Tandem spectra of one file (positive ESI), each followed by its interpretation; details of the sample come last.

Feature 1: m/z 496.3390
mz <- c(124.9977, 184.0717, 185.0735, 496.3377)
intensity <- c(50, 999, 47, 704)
The ion is C24H51NO7P+. Class: Glycerophospholipids. Estimated probability 0.99. RT = 7.3 min

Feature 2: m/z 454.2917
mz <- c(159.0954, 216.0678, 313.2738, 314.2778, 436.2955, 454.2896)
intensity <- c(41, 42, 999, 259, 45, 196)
Level 3: LPE 16:0 | C21H44NO7P | [M+H]+. RT = 7.3 min

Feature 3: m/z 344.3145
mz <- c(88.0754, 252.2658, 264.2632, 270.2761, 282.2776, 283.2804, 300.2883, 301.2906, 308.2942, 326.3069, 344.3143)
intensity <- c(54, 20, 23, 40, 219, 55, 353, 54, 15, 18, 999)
Ion C20H42NO3+, likely [M+H]+ of C20H41NO3; structure open. Estimated probability 0.73. RT = 7.3 min.
Chance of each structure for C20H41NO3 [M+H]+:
- 4-(hydroxymethyl)-2-methyl-6-tetradecyl-1,3-oxazinan-5-ol, CCCCCCCCCCCCCCC1OC(C)NC(CO)C1O (10%)
- something else (90%)

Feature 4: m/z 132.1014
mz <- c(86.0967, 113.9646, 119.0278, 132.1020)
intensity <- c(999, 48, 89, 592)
Ion C6H14NO2+, likely [M+H]+ of C6H13NO2; structure open. Class: Carboxylic acids and derivatives. Estimated probability 0.96. RT = 7.4 min.
Chance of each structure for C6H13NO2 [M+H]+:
- Isoleucine, CCC(C)C(N)C(=O)O (30%)
- Leucine, CC(C)CC(N)C(=O)O (5%)
- something else (65%)

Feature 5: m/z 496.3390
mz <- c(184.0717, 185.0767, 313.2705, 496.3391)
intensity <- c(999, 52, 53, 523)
The ion is C24H51NO7P+. Class: Glycerophospholipids. Estimated probability 0.99. RT = 7.4 min

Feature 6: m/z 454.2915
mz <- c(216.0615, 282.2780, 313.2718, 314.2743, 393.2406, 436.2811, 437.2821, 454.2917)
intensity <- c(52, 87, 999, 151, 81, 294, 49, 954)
[M+H]+ of LPE 16:0, C21H44NO7P (rule-based lipid annotation). RT = 7.4 min

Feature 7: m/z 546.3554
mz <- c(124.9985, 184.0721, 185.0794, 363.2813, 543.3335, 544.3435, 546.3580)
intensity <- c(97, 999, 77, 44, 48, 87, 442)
Level 3: LPC 20:3 | C28H52NO7P | [M+H]+. RT = 7.4 min

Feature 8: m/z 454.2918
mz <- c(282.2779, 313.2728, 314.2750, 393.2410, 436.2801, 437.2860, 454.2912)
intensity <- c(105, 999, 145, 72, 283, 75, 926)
LPE 16:0, C21H44NO7P, [M+H]+; lysophosphatidylethanolamine by its class-specific fragments. RT = 7.5 min

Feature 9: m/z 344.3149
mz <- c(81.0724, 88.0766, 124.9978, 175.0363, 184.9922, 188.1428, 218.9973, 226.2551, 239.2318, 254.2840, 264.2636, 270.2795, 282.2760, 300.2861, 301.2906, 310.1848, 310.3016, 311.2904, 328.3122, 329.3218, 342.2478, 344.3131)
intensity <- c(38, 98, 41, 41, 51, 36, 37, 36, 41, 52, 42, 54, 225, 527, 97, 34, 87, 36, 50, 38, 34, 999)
The ion is C20H42NO3+. Estimated probability 0.94. RT = 7.5 min.
Chance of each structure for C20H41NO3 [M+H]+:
- N-[2-(2-hydroxyethoxy)ethyl]hexadecanamide, CCCCCCCCCCCCCCCC(=O)NCCOCCO (4%)
- 1-hydroxyethyl 2-(dimethylamino)hexadecanoate, CCCCCCCCCCCCCCC(C(=O)OC(C)O)N(C)C (4%)
- 1-hydroxyethyl 2-(diethylamino)tetradecanoate, CCCCCCCCCCCCC(C(=O)OC(C)O)N(CC)CC (3%)
- something else (89%)

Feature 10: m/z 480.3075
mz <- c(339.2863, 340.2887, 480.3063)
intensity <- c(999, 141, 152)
Level 3: LPE 18:1 | C23H46NO7P | [M+H]+. RT = 7.5 min

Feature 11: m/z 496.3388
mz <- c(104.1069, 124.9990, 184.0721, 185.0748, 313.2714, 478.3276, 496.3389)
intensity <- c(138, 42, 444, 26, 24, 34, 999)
LPC 16:0, C24H50NO7P, [M+H]+; lysophosphatidylcholine by its class-specific fragments. RT = 7.5 min

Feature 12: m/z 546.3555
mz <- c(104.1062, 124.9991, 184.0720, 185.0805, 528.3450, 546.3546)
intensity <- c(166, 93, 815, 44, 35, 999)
[M+H]+ of LPC 20:3, C28H52NO7P (rule-based lipid annotation). RT = 7.5 min

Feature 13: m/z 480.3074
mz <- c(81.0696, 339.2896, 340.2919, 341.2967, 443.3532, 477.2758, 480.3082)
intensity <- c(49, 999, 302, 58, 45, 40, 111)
[M+H]+ of LPE 18:1, C23H46NO7P (rule-based lipid annotation). RT = 7.6 min

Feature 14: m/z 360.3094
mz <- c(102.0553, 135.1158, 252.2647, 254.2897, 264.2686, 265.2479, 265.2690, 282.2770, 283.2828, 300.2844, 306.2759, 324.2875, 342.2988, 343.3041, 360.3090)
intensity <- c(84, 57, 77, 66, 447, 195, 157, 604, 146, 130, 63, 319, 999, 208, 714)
Level 3: C20H41NO4 | [M+H]+ | Cer 20:0;O3 or isomer. (ceramide). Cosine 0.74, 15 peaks. RT = 7.6 min

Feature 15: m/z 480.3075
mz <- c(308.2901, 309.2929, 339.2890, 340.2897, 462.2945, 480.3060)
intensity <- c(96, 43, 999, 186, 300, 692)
Level 3: LPE 18:1 | C23H46NO7P | [M+H]+. RT = 7.6 min

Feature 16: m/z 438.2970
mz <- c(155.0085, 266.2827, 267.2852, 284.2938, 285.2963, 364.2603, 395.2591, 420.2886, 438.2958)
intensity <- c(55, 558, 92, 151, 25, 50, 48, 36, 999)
C21H44NO6P, [M+H]+: LPE O-16:1 or an isomer (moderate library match). Belongs to ether lysophosphatidylethanolamine. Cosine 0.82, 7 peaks. RT = 7.7 min

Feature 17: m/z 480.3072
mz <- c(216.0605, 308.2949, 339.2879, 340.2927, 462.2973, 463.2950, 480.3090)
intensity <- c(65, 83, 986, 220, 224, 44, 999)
[M+H]+ of LPE 18:1, C23H46NO7P (rule-based lipid annotation). RT = 7.7 min

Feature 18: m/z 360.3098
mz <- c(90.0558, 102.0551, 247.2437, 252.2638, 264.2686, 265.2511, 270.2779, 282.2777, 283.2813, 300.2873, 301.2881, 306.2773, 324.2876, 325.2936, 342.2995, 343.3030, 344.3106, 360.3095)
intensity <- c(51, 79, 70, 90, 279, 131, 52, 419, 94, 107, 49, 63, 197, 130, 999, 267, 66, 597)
[M+H]+ of C20H41NO4. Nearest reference: Cer 20:0;O3; the fit is partial. (ceramide). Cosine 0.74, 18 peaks. RT = 7.7 min

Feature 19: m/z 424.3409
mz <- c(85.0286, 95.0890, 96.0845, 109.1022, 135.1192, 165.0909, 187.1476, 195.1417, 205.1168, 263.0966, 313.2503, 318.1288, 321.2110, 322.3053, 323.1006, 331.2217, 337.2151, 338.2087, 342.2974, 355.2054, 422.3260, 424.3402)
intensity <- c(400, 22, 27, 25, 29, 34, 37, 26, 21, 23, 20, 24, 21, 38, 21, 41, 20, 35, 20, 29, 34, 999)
The ion is C25H46NO4+. Class: Fatty Acyls. Estimated probability 0.97. RT = 7.7 min

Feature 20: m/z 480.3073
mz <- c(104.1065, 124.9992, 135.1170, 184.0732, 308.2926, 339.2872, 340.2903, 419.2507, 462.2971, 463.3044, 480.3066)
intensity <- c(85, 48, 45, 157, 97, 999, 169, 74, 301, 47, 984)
The ion is C23H47NO7P+. Class: Glycerophospholipids. Estimated probability 1.00. RT = 7.7 min

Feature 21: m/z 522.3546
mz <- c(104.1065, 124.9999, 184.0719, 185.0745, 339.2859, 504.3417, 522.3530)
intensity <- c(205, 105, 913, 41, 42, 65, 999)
LPC 18:1, C26H52NO7P, [M+H]+; lysophosphatidylcholine by its class-specific fragments. RT = 7.7 min

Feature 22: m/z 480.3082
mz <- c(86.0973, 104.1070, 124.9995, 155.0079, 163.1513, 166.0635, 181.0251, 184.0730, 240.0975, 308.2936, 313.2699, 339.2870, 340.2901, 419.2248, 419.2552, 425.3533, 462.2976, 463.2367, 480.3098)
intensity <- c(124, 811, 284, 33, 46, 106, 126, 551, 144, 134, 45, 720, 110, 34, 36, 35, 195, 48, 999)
The ion is C23H47NO7P+. Class: Glycerophospholipids. Estimated probability 1.00. RT = 7.7 min

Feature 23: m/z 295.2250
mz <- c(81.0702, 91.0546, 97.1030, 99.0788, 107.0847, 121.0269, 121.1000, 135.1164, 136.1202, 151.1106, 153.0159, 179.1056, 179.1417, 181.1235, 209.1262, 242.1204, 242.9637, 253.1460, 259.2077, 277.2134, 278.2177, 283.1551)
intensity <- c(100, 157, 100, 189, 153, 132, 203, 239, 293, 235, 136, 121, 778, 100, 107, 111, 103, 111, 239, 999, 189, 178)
The ion is C18H31O3+. Estimated probability 1.00. RT = 7.7 min

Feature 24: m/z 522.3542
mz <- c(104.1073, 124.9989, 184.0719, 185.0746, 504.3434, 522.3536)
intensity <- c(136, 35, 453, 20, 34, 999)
Fragments are those of a lysophosphatidylcholine. Mass fits LPC 18:1, C26H52NO7P, as [M+H]+. The chain is known only by its carbons and double bonds. RT = 7.7 min

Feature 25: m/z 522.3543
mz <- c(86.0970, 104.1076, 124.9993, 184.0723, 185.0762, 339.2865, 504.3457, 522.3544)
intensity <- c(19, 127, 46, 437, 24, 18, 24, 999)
LPC 18:1, C26H52NO7P, [M+H]+; lysophosphatidylcholine by its class-specific fragments. RT = 7.8 min

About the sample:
Source: Mus musculus
Acquired on: maXis
Study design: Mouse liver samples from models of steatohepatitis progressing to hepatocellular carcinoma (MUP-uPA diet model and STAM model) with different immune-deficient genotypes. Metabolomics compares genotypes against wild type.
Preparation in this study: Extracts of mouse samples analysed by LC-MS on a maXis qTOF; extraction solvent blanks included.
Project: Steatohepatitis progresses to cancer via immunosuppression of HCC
